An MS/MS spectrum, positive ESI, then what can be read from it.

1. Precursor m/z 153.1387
{"msms": [[123.092, 2, "C7H11N2+ (C2H6 lost)"], [124.099, 4], [153.139, 100, "C9H17N2+ (precursor)"]]}
Best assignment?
Composition C9H17N2+; not identified further. Retention time: 3.1 min.

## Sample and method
Species: Homo sapiens
Mass spectrometer: Thermo Scientific Q Exactive Orbitrap
Method: lipidomics positive mode
Material: cerebrospinal fluid
Treatment: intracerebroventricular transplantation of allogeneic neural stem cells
Time: 6 months after transplantation
Clinical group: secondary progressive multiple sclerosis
Run details: time group: FU6
Project: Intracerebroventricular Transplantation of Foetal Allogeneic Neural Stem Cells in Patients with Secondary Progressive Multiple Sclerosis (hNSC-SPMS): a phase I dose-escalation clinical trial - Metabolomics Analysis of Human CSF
